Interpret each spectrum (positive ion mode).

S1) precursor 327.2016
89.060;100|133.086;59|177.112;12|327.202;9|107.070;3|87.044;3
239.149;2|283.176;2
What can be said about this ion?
C14H30O8, seen as [M+H]+; assigned to heptaethylene glycol, OCCOCCOCCOCCOCCOCCOCCO. tR 3 s.
Structure candidates for C14H30O8 [M+H]+, most likely first: 98% heptaethylene glycol, OCCOCCOCCOCCOCCOCCOCCO; 2% none of these

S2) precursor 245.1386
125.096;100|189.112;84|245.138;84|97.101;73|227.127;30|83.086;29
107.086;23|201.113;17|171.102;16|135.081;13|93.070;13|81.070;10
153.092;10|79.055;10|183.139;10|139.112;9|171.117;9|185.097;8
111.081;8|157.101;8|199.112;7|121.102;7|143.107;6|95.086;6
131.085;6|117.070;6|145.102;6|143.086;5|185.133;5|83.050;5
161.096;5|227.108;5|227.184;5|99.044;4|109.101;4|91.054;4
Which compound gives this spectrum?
Peaks explained: 189.112 C9H17O4+, 125.096 C8H13O+. The ion is C12H21O5+. tR 4 s.

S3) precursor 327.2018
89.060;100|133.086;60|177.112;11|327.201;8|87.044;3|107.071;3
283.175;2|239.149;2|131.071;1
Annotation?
The ion is C14H31O8+. tR 30 s.

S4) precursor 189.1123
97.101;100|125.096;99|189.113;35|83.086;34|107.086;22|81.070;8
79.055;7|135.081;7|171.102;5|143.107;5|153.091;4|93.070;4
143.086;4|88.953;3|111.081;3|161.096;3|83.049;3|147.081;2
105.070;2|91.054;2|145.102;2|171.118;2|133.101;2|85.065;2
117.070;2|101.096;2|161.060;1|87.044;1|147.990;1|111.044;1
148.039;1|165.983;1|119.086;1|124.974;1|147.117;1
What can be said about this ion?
C9H17O4+; most likely C9H16O4 as [M+H]+. No structure assigned. tR 31 s.
Structure candidates for C9H16O4 [M+H]+, most likely first: 25% Azelaic acid, O=C(O)CCCCCCCC(=O)O; 3% 3-ethylheptanedioic acid, CCC(CCCC(=O)O)CC(=O)O; 3% 3,4-dimethylheptanedioic acid, CC(CCC(=O)O)C(C)CC(=O)O; 69% none of these

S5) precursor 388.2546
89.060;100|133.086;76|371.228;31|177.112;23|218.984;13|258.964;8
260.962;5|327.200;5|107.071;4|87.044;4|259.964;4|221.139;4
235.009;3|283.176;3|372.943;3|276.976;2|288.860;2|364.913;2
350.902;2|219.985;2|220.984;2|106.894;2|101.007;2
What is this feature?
Octaethylene glycol, OCCOCCOCCOCCOCCOCCOCCOCCO or a close isomer (C16H34O9, [M+NH4]+). Likely class: Organooxygen compounds. tR 33 s.
Structure candidates for C16H34O9 [M+NH4]+, most likely first: 45% Octaethylene glycol, OCCOCCOCCOCCOCCOCCOCCOCCO; 55% none of these

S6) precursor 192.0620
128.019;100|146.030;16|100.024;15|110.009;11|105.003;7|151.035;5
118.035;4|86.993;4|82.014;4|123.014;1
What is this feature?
No confident match or formula. tR 34 s.

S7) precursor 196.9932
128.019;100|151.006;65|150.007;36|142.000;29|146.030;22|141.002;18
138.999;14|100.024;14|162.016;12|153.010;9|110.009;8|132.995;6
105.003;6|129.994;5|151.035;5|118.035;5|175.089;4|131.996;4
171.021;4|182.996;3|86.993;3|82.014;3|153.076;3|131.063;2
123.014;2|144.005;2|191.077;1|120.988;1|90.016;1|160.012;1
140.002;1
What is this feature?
Unassigned. tR 36 s.

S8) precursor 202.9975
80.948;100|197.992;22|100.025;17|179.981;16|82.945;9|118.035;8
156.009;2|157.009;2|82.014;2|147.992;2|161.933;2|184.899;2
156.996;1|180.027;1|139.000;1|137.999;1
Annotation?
Not annotated. tR 37 s.

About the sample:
Source given for the study: environmental samples
MS platform: Q Exactive
Material: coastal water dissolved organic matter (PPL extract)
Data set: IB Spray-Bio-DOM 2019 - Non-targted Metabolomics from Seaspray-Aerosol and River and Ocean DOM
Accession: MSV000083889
